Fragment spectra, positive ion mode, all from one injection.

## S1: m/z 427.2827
69.070 21 C5H9+
81.070 19 C6H9+
95.085 22 C7H11+
107.085 22 C8H11+
109.101 10 C8H13+
135.116 10 C10H15+
145.101 8 C11H13+
161.132 19 C12H17+
183.116 8 C14H15+
213.126 22 C15H17O+
214.107 46
267.173 11 C19H23O+ (C8H16O3 lost)
349.251 89 C25H33O+ (C2H6O3 lost)
367.262 100 C25H35O2+ (C2H4O2 lost)
368.264 27
409.272 21 C27H37O3+ (H2O lost)
410.271 8
427.281 20 precursor
-> The ion is C27H39O4+. Confidence 0.99. Retention 440 s.

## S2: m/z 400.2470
81.070 15 C6H9+
84.044 16 C4H6NO+
95.085 10 C7H11+
105.070 23 C8H9+
107.085 22 C8H11+
109.101 11 C8H13+
133.101 9 C10H13+
145.101 33 C11H13+
152.071 11 C8H10NO2+
159.116 18 C12H15+
163.148 10 C12H19+
178.086 21 C10H12NO2+
188.055 20
196.096 50 C10H14NO3+
201.163 100 C15H21+ (C9H13NO4 lost)
202.167 9
382.234 15
400.246 31 precursor
-> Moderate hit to Altersetin, CC=CC=CC1C=CC2CC(C)CCC2C1(C)C(O)=C1C(=O)C(C(C)O)N=C1O; C24H33NO4 as [M+H]+. The formula is firmer than the structure. Alternative with the same formula: CC=CC=CC1C=CC2CC(C)CCC2C1(C)C(=O)c1c(O)[nH]c(C(C)O)c1O. Compound class: Organoheterocyclic compounds > Pyrrolines. Retention 418 s.

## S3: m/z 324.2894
62.060 100 C2H8NO+
67.054 8 C5H7+
69.070 7 C5H9+
74.096 8 C4H12N+
81.070 11 C6H9+
83.085 7 C6H11+
95.085 14 C7H11+
97.101 7 C7H13+
109.101 10 C8H13+
324.287 19 precursor
-> [M+H]+ of NAE 18:2, C20H37NO2. Confidence 0.96. Retention 335 s.

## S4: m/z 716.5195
57.070 13 C4H9+
67.054 14 C5H7+
69.070 7 C5H9+
71.085 12 C5H11+
81.070 21 C6H9+
83.085 8 C6H11+
85.101 8 C6H13+
95.085 21 C7H11+
97.101 5 C7H13+
109.101 11 C8H13+
123.116 7 C9H15+
282.278 14 C18H36NO+
306.278 100 C20H36NO+
307.282 11
313.273 14 C19H37O3+
575.501 54 C37H67O4+ (C2H8NO4P lost)
576.505 12
-> PE 34:2, C39H74NO8P, [M+H]+; phosphatidylethanolamine by its class-specific fragments. Retention 476 s.

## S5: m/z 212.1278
57.070 100 C4H9+ (C7H9NO3 lost)
70.065 20 C4H8N+ (C7H10O3 lost)
85.065 16 C5H9O+ (C6H9NO2 lost)
88.076 7 C4H10NO+ (C7H8O2 lost)
128.034 14 C5H6NO3+ (C6H12 lost)
140.034 15 C6H6NO3+ (C5H12 lost)
152.070 5 C8H10NO2+ (C3H8O lost)
156.065 10 C7H10NO3+ (C4H8 lost)
170.081 52 C8H12NO3+ (C3H6 lost)
170.117 6 C9H16NO2+ (C2H2O lost)
194.081 8
212.128 59 precursor
-> The ion is C11H18NO3+. Confidence 0.91. Retention 457 s.

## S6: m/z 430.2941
89.990 7
96.957 6
99.072 7
107.085 6 C8H11+
170.117 28 C9H16NO2+
182.117 13 C10H16NO2+
196.135 7
199.150 6
214.107 100 C10H16NO4+
215.111 8
261.184 8 C17H25O2+ (C9H15NO2 lost)
316.229 8
355.212 9
358.236 10 C22H32NO3+ (C4H8O lost)
394.275 13 C26H36NO2+ (2 H2O lost)
412.285 81 C26H38NO3+ (H2O lost)
413.287 13
430.292 12 precursor
-> Level 3: C26H39NO4 | [M+H]+ | CCC(C)c1c(O)c(C(=O)C2C3C(C)CC(C)CC3C=CC2C2(C)OC2C)c(O)n1C or isomer. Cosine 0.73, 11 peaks. Retention 364 s.

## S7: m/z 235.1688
57.070 16 C4H9+ (C11H14O2 lost)
123.044 1 C7H7O2+ (C8H16 lost)
161.096 1 C11H13O+ (C4H10O lost)
174.067 1
175.075 2
179.106 24 C11H15O2+ (C4H8 lost)
180.109 1
185.059 1
189.091 3
191.070 4
217.085 7
235.169 100 precursor
-> Ion C15H23O2+, likely [M+H]+ of C15H22O2; structure open. Confidence 0.96. Retention 389 s.
Ranked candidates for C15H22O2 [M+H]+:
  3,5-Ditert-butyl-4-hydroxybenzaldehyde, CC(C)(C)c1cc(C=O)cc(C(C)(C)C)c1O 0.38
  3,5-Di-tert-butylsalicylaldehyde, CC(C)(C)c1cc(C=O)c(O)c(C(C)(C)C)c1 0.19
  3,5-Di-tert-butylbenzoic acid, CC(C)(C)c1cc(C(=O)O)cc(C(C)(C)C)c1 0.04
  something else 0.39

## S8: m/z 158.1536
57.070 7 C4H9+ (C5H11NO lost)
72.081 1 C4H10N+ (C5H10O lost)
90.976 2
95.085 2 C7H11+ (C2H9NO lost)
97.065 2
102.091 31 C5H12NO+ (C4H8 lost)
112.076 1
116.107 1 C6H14NO+ (C3H6 lost)
125.002 2
158.154 100 precursor
-> Ion C9H20NO+, likely [M+H]+ of C9H19NO; structure open. Confidence 0.93. Retention 289 s.

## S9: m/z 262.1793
67.054 4 C5H7+ (C11H17NO2 lost)
69.921 5
81.070 3 C6H9+ (C10H15NO2 lost)
90.976 7
95.085 4 C7H11+ (C9H13NO2 lost)
109.101 3 C8H13+ (C8H11NO2 lost)
119.085 3 C9H11+ (C7H13NO2 lost)
124.039 14 C6H6NO2+ (C10H18 lost)
138.054 5 C7H8NO2+ (C9H16 lost)
161.132 4 C12H17+ (C4H7NO2 lost)
166.086 5 C9H12NO2+ (C7H12 lost)
175.075 3 C11H11O2+ (C5H13N lost)
192.102 4 C11H14NO2+ (C5H10 lost)
203.069 3
216.017 3
217.084 5
221.080 8
262.179 100 precursor
-> The ion is C16H24NO2+. Confidence 0.93. Retention 446 s.

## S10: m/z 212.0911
57.070 100 C4H9+ (C6H5NO4 lost)
70.065 22 C4H8N+ (C6H6O4 lost)
81.070 5 C6H9+ (C4H5NO4 lost)
85.065 15 C5H9O+ (C5H5NO3 lost)
88.952 7
128.034 13 C5H6NO3+ (C5H8O lost)
140.034 13 C6H6NO3+ (C4H8O lost)
147.989 5
152.070 6 C8H10NO2+ (C2H4O2 lost)
156.065 10 C7H10NO3+ (C3H4O lost)
170.081 54 C8H12NO3+ (C2H2O lost)
170.117 5
184.133 5
194.081 8 C10H12NO3+ (H2O lost)
212.092 15 precursor
-> The ion is C10H14NO4+. Confidence 0.99. Retention 393 s.

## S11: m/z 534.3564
107.049 100 C7H7O+
107.085 10 C8H11+
109.101 18 C8H13+
133.064 14 C9H9O+
133.101 14 C10H13+
147.116 12 C11H15+
157.101 18 C12H13+
161.132 11 C12H17+
168.102 37 C9H14NO2+
187.148 15 C14H19+
201.163 22 C15H21+
213.164 28 C16H21+
227.179 23 C17H23+
283.241 52 C21H31+
284.245 10
307.242 23 C23H31+
325.251 14 C23H33O+
516.345 13 C34H46NO3+ (H2O lost)
-> Formula only (level 4): ion C34H48NO4+; adduct uncertain. Retention 458 s.

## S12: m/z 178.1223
58.065 16 C3H8N+ (C8H8O lost)
88.021 3
91.054 9 C7H7+ (C4H9NO lost)
95.049 11 C6H7O+ (C5H9N lost)
105.070 10 C8H9+ (C3H7NO lost)
107.049 5 C7H7O+ (C4H9N lost)
119.049 40 C8H7O+ (C3H9N lost)
133.064 12 C9H9O+ (C2H7N lost)
135.044 11
136.075 3 C8H10NO+ (C3H6 lost)
137.059 7
138.054 3
150.091 4 C9H12NO+ (C2H4 lost)
151.075 4
160.039 5
160.075 5
161.059 15
178.122 100 precursor
-> The ion is C11H16NO+. Confidence 0.96. Retention 442 s.
Ranked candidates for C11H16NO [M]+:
  (2-formylphenyl)methyl-trimethylazanium, C[N+](C)(C)Cc1ccccc1C=O 0.25
  trimethyl(phenacyl)azanium, C[N+](C)(C)CC(=O)c1ccccc1 0.04
  (3-formylphenyl)methyl-trimethylazanium, C[N+](C)(C)Cc1cccc(C=O)c1 0.03
  something else 0.68

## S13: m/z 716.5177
57.070 6 C4H9+
67.054 8 C5H7+
71.045 4
71.085 7 C5H11+
81.070 15 C6H9+
95.085 16 C7H11+
109.101 6 C8H13+
282.278 16 C18H36NO+
306.279 100 C20H36NO+
307.282 6
313.274 7 C19H37O3+
427.824 4
575.501 49 C37H67O4+ (C2H8NO4P lost)
576.503 7
-> Level 3: PE 34:2 | C39H74NO8P | [M+H]+. Retention 378 s.

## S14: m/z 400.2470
79.054 10 C6H7+
81.070 16 C6H9+
84.044 19 C4H6NO+
93.070 10 C7H9+
95.085 10 C7H11+
105.070 26 C8H9+
107.085 21 C8H11+
119.085 10 C9H11+
121.101 9 C9H13+
145.101 35 C11H13+
152.070 10 C8H10NO2+
159.116 18 C12H15+
178.086 22 C10H12NO2+
188.055 15
196.096 39 C10H14NO3+
201.163 100 C15H21+ (C9H13NO4 lost)
382.236 17 C24H32NO3+ (H2O lost)
400.246 28 precursor
-> Neutral formula C24H33NO4 ([M+H]+); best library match Altersetin, SMILES CC=CC=CC1C=CC2CC(C)CCC2C1(C)C(O)=C1C(=O)C(C(C)O)N=C1O. Alternative with the same formula: CC=CC=CC1C=CC2CC(C)CCC2C1(C)C(=O)c1c(O)[nH]c(C(C)O)c1O. Class: Pyrrolines. Retention 440 s.

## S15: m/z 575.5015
55.054 10 C4H7+
57.070 37 C4H9+
67.054 35 C5H7+
69.070 17 C5H9+
71.085 30 C5H11+
79.054 9 C6H7+
81.070 51 C6H9+
83.085 16 C6H11+
85.101 17 C6H13+
93.070 9 C7H9+
95.085 57 C7H11+
97.101 15 C7H13+
109.101 30 C8H13+
121.101 6 C9H13+
123.116 14 C9H15+
135.116 6 C10H15+
263.236 9 C18H31O+
575.502 100 precursor
-> The ion is C37H67O4+. Likely class: Glycerolipids. Confidence 1.00. Retention 434 s.

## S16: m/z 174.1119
58.065 40 C3H8N+ (C5H8O3 lost)
67.054 19 C5H7+ (C3H9NO3 lost)
86.096 100 C5H12N+ (C3H4O3 lost)
91.054 12 C7H7+ (CH9NO3 lost)
100.112 28 C6H14N+ (C2H2O3 lost)
109.101 26
111.080 21 C7H11O+ (CH5NO2 lost)
119.085 12
128.107 36 C7H14NO+ (CH2O2 lost)
128.143 12
132.102 22 C6H14NO2+ (C2H2O lost)
134.071 44
139.075 18 C8H11O2+ (H2O + NH3 lost)
146.060 18
147.044 14
150.014 25
151.017 12
156.138 25
-> Ion C8H16NO3+, likely [M+H]+ of C8H15NO3; structure open. Confidence 0.98. Retention 335 s.
Ranked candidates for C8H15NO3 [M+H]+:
  N-acetyl-l-leucine, CC(=O)NC(CC(C)C)C(=O)O 0.18
  N-Acetyl-allo-isoleucine, CCC(C)C(NC(C)=O)C(=O)O 0.04
  something else 0.78

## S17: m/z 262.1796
81.070 4 C6H9+ (C10H15NO2 lost)
95.085 4 C7H11+ (C9H13NO2 lost)
109.101 3 C8H13+ (C8H11NO2 lost)
119.085 2 C9H11+ (C7H13NO2 lost)
121.101 2 C9H13+ (C7H11NO2 lost)
124.039 13 C6H6NO2+ (C10H18 lost)
133.101 2 C10H13+ (C6H11NO2 lost)
138.055 4 C7H8NO2+ (C9H16 lost)
166.085 4 C9H12NO2+ (C7H12 lost)
175.074 2 C11H11O2+ (C5H13N lost)
177.090 2 C11H13O2+ (C5H11N lost)
178.094 2
192.102 2 C11H14NO2+ (C5H10 lost)
203.070 2
217.086 3
221.080 4
245.080 3
262.179 100 precursor
-> The ion is C16H24NO2+. Confidence 0.99. Retention 482 s.

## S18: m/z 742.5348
67.054 16 C5H7+
69.070 14 C5H9+
81.070 24 C6H9+
83.085 11 C6H11+
93.070 8 C7H9+
95.085 22 C7H11+
97.101 7 C7H13+
109.101 11 C8H13+
121.101 8 C9H13+
135.117 6 C10H15+
306.278 100 C20H36NO+
307.282 28
308.294 52 C20H38NO+
309.297 7
337.272 10 C21H37O3+
339.288 16 C21H39O3+
601.517 38 C39H69O4+ (C2H8NO4P lost)
602.521 9
-> PE 36:3, C41H76NO8P, [M+H]+; phosphatidylethanolamine by its class-specific fragments. Only the total of carbons and double bonds is known. Retention 441 s.

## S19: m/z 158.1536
57.070 8 C4H9+ (C5H11NO lost)
58.065 8 C3H8N+ (C6H12O lost)
69.070 5 C5H9+ (C4H11NO lost)
70.065 4 C4H8N+ (C5H12O lost)
72.081 10 C4H10N+ (C5H10O lost)
90.976 12
95.049 4
95.085 11 C7H11+ (C2H9NO lost)
97.065 14
98.096 5 C6H12N+ (C3H8O lost)
102.091 31 C5H12NO+ (C4H8 lost)
111.080 5
112.075 8
116.070 3
125.002 5
131.085 4
139.075 6
158.154 100 precursor
-> Ion C9H20NO+, likely [M+H]+ of C9H19NO; structure open. Confidence 0.92. Retention 310 s.

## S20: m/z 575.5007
55.054 16 C4H7+
57.070 64 C4H9+
67.054 70 C5H7+
69.070 30 C5H9+
71.085 48 C5H11+
79.054 9 C6H7+
81.070 100 C6H9+
83.085 30 C6H11+
85.101 34 C6H13+
91.054 8 C7H7+
93.070 18 C7H9+
95.085 93 C7H11+
97.101 11 C7H13+
107.085 9 C8H11+
109.101 42 C8H13+
121.101 12 C9H13+
123.117 19 C9H15+
575.501 65 precursor
-> The ion is C37H67O4+. Likely class: Glycerolipids. Confidence 1.00. Retention 468 s.

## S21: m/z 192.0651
119.049 5 C8H7O+ (C2H3NO2 lost)
128.019 12
133.065 5 C9H9O+ (CHNO2 lost)
140.029 6
146.030 4
151.038 12 C8H7O3+ (C2H3N lost)
167.976 4
168.024 6
174.055 100 C10H8NO2+ (H2O lost)
175.058 4
-> The ion is C10H10NO3+. Confidence 0.98. Retention 319 s.

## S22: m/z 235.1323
57.070 74 C4H9+ (C10H10O3 lost)
151.075 5 C9H11O2+ (C5H8O lost)
161.059 9 C10H9O2+ (C4H10O lost)
161.096 12 C11H13O+ (C3H6O2 lost)
170.957 4
174.067 5
175.075 20 C11H11O2+ (C3H8O lost)
175.111 6 C12H15O+ (C2H4O2 lost)
179.070 50 C10H11O3+ (C4H8 lost)
180.073 4
185.059 10
189.091 21 C12H13O2+ (C2H6O lost)
189.127 7 C13H17O+ (CH2O2 lost)
191.070 32 C11H11O3+ (C3H8 lost)
217.085 61
217.119 12
218.089 5
235.132 100 precursor
-> The ion is C14H19O3+. Confidence 1.00. Retention 331 s.
Ranked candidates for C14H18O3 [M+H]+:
  Stiripentol, CC(C)(C)C(O)C=Cc1ccc2c(c1)OCO2 0.15
  something else 0.85

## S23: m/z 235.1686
57.070 13 C4H9+ (C11H14O2 lost)
123.044 1 C7H7O2+ (C8H16 lost)
161.096 2 C11H13O+ (C4H10O lost)
174.067 1
175.075 3
179.106 19 C11H15O2+ (C4H8 lost)
180.109 1
185.059 2
189.090 3
191.070 5
217.085 9
218.089 1
235.169 100 precursor
-> Ion C15H23O2+, likely [M+H]+ of C15H22O2; structure open. Confidence 0.96. Retention 410 s.
Ranked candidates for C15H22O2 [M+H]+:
  3,5-Ditert-butyl-4-hydroxybenzaldehyde, CC(C)(C)c1cc(C=O)cc(C(C)(C)C)c1O 0.38
  3,5-Di-tert-butylsalicylaldehyde, CC(C)(C)c1cc(C=O)c(O)c(C(C)(C)C)c1 0.19
  3,5-Di-tert-butylbenzoic acid, CC(C)(C)c1cc(C(=O)O)cc(C(C)(C)C)c1 0.04
  something else 0.39

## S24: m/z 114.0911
55.054 2 C4H7+ (C2H5NO lost)
67.054 1 C5H7+ (CH5NO lost)
68.049 1 C4H6N+ (C2H6O lost)
69.033 14 C4H5O+ (C2H7N lost)
69.070 7 C5H9+ (CH3NO lost)
70.037 2
70.065 3 C4H8N+ (C2H4O lost)
71.029 2
72.081 7 C4H10N+ (C2H2O lost)
73.065 1 C4H9O+ (C2H3N lost)
79.054 5 C6H7+ (H2O + NH3 lost)
85.076 1
86.060 1 C4H8NO+ (C2H4 lost)
86.096 1 C5H12N+ (CO lost)
96.081 7 C6H10N+ (H2O lost)
97.064 2 C6H9O+ (NH3 lost)
97.084 1
114.091 100 precursor
-> The ion is C6H12NO+. Confidence 1.00. Retention 297 s.

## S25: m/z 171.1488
55.054 4 C4H7+ (C5H12N2O lost)
57.070 3 C4H9+ (C5H10N2O lost)
67.054 3 C5H7+ (C4H12N2O lost)
72.044 40 C3H6NO+ (C6H13N lost)
72.081 4 C4H10N+ (C5H9NO lost)
83.085 12 C6H11+ (C3H8N2O lost)
84.044 6 C4H6NO+ (C5H13N lost)
88.952 4
89.071 69 C3H9N2O+ (C6H10 lost)
100.112 37 C6H14N+ (C3H5NO lost)
109.101 4 C8H13+ (CH6N2O lost)
111.044 5
125.060 4
130.050 7
142.146 7
148.977 7
171.149 100 precursor
-> Ion C9H19N2O+, likely [M+H]+ of C9H18N2O; structure open. Confidence 0.92. Retention 408 s.
Ranked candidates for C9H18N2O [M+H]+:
  3-Cyclohexyl-1,1-dimethylurea, CN(C)C(=O)NC1CCCCC1 0.07
  1-Cyclohexyl-3-ethylurea, CCNC(=O)NC1CCCCC1 0.04
  something else 0.89

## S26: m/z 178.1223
57.034 3 C3H5O+ (C8H11N lost)
58.065 17 C3H8N+ (C8H8O lost)
88.021 3
91.054 8 C7H7+ (C4H9NO lost)
95.049 11 C6H7O+ (C5H9N lost)
105.070 9 C8H9+ (C3H7NO lost)
107.049 5 C7H7O+ (C4H9N lost)
119.049 38 C8H7O+ (C3H9N lost)
133.064 12 C9H9O+ (C2H7N lost)
135.044 11
137.059 6
138.055 3
150.091 5 C9H12NO+ (C2H4 lost)
151.075 4
160.039 5
160.075 4
161.059 17
178.122 100 precursor
-> The ion is C11H16NO+. Confidence 0.96. Retention 420 s.
Ranked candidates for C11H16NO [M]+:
  (2-formylphenyl)methyl-trimethylazanium, C[N+](C)(C)Cc1ccccc1C=O 0.25
  trimethyl(phenacyl)azanium, C[N+](C)(C)CC(=O)c1ccccc1 0.04
  (3-formylphenyl)methyl-trimethylazanium, C[N+](C)(C)Cc1cccc(C=O)c1 0.03
  something else 0.68

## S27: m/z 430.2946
90.000 6
100.955 5
105.070 5 C8H9+
109.101 5 C8H13+
141.156 6
145.101 6 C11H13+
160.081 5
161.132 10 C12H17+
170.117 25 C9H16NO2+
182.117 27 C10H16NO2+
214.107 100 C10H16NO4+
232.742 7
271.203 8
340.226 7 C22H30NO2+ (C4H10O2 lost)
412.283 55 C26H38NO3+ (H2O lost)
413.288 9
430.295 12 precursor
-> C26H39NO4, [M+H]+: CCC(C)c1c(O)c(C(=O)C2C3C(C)CC(C)CC3C=CC2C2(C)OC2C)c(O)n1C or an isomer (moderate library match). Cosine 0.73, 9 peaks. Retention 329 s.

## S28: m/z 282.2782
57.070 18 C4H9+
67.054 10 C5H7+
69.070 33 C5H9+
71.085 14 C5H11+
81.070 14 C6H9+
83.085 27 C6H11+ (C12H25NO lost)
95.085 18 C7H11+ (C11H25NO lost)
97.101 26 C7H13+ (C11H23NO lost)
109.101 13 C8H13+ (C10H23NO lost)
111.117 12 C8H15+ (C10H21NO lost)
114.091 9 C6H12NO+ (C12H24 lost)
121.101 10 C9H13+ (C9H23NO lost)
135.117 13 C10H15+ (C8H21NO lost)
149.132 10 C11H17+ (C7H19NO lost)
242.076 22
247.241 16 C18H31+ (H2O + NH3 lost)
265.252 14 C18H33O+ (NH3 lost)
282.278 100 precursor
-> The ion is C18H36NO+. Likely class: Fatty Acyls. Confidence 0.99. Retention 478 s.

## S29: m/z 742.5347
55.055 5 C4H7+
57.009 5
67.054 21 C5H7+
69.070 18 C5H9+
81.070 21 C6H9+
83.085 16 C6H11+
93.070 7 C7H9+
95.085 26 C7H11+
97.101 6 C7H13+
109.101 19 C8H13+
121.101 7 C9H13+
306.278 100 C20H36NO+
307.281 29
308.294 65 C20H38NO+
337.272 8 C21H37O3+
339.289 9 C21H39O3+
601.519 32 C39H69O4+ (C2H8NO4P lost)
687.713 5
-> phosphatidylethanolamine; PE 36:3; C41H76NO8P; [M+H]+. Retention 384 s.

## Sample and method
Instrument: Q Exactive
Preparation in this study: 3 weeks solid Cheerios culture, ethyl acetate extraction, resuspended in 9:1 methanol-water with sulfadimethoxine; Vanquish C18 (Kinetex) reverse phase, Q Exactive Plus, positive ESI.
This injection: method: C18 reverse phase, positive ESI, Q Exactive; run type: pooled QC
Project: Chemical and Genetic Fungal Diversity
Accession: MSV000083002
